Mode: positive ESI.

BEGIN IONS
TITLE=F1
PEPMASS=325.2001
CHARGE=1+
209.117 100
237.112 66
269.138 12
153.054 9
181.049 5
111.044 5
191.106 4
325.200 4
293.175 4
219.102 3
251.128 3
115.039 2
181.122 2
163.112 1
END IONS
Ion formula probably C18H29O5+. Eluted at 4.9 min.
Peak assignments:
325.200 C18H29O5+ precursor
269.138 C14H21O5+
237.112 C13H17O4+
209.117 C12H17O3+
191.106 C12H15O2+
181.049 C9H9O4+
153.054 C8H9O3+
111.044 C6H7O2+

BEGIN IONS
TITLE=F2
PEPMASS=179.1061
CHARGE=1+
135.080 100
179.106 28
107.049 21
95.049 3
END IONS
Composition C11H15O2+; not identified further. May be an in-source fragment. Eluted at 4.9 min.
Peak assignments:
179.106 C11H15O2+ precursor
135.080 C9H11O+
107.049 C7H7O+

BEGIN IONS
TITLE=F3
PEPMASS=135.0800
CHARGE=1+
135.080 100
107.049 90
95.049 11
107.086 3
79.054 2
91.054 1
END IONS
Composition C9H11O+; not identified further. Likely class: Phenol ethers. Eluted at 4.9 min.
Peak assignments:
135.080 C9H11O+ precursor
107.049 C7H7O+
95.049 C6H7O+

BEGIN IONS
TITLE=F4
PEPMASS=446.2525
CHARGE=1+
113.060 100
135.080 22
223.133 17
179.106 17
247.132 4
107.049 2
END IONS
Composition C25H36NO6+; not identified further. Eluted at 5.0 min.
Peak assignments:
223.133 C13H19O3+
179.106 C11H15O2+
135.080 C9H11O+
113.060 C6H9O2+

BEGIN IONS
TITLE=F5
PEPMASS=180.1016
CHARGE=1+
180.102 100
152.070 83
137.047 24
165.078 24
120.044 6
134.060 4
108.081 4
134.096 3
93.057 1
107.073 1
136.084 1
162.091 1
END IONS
Composition C10H14NO2+; not identified further. Likely class: Benzene and substituted derivatives. Eluted at 5.2 min.
Peak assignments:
180.102 C10H14NO2+ precursor
165.078 C9H11NO2+•
152.070 C8H10NO2+
137.047 C7H7NO2+•
134.060 C8H8NO+
120.044 C7H6NO+
108.081 C7H10N+

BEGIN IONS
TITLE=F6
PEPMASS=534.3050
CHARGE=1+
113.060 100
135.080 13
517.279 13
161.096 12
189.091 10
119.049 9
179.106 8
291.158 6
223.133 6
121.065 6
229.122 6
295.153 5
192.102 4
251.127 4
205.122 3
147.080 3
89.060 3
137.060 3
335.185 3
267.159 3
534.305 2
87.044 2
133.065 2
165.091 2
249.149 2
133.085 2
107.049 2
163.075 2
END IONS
Ion formula probably C29H44NO8+. Eluted at 5.2 min.
Peak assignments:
534.305 C29H44NO8+ precursor
517.279 C29H41O8+
295.153 C16H23O5+
291.158 C17H23O4+
229.122 C15H17O2+
223.133 C13H19O3+
192.102 C11H14NO2+
189.091 C12H13O2+
179.106 C11H15O2+
161.096 C11H13O+
135.080 C9H11O+
121.065 C8H9O+
119.049 C8H7O+
113.060 C6H9O2+

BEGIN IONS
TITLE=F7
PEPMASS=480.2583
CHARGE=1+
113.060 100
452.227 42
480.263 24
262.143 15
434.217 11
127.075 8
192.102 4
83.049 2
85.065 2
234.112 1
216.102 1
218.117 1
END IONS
Ion formula probably C25H38NO8+. Eluted at 5.2 min.
Peak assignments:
480.263 C25H38NO8+ precursor
452.227 C23H34NO8+
434.217 C23H32NO7+
262.143 C15H20NO3+
127.075 C7H11O2+
113.060 C6H9O2+

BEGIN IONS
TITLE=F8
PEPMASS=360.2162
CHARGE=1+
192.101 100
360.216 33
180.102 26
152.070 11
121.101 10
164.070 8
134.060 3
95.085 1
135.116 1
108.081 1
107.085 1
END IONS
Composition C21H30NO4+; not identified further. Eluted at 5.2 min.
Peak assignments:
360.216 C21H30NO4+ precursor
192.101 C11H14NO2+
180.102 C10H14NO2+
164.070 C9H10NO2+
152.070 C8H10NO2+
121.101 C9H13+

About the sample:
Organism or sample type: Homo sapiens
MS platform: Q Exactive
Clinical group: no disease reported
Extract: methanol-water (1:1)
Method: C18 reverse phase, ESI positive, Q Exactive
Material: tooth powder
Study: phase2 1000 teeth
MassIVE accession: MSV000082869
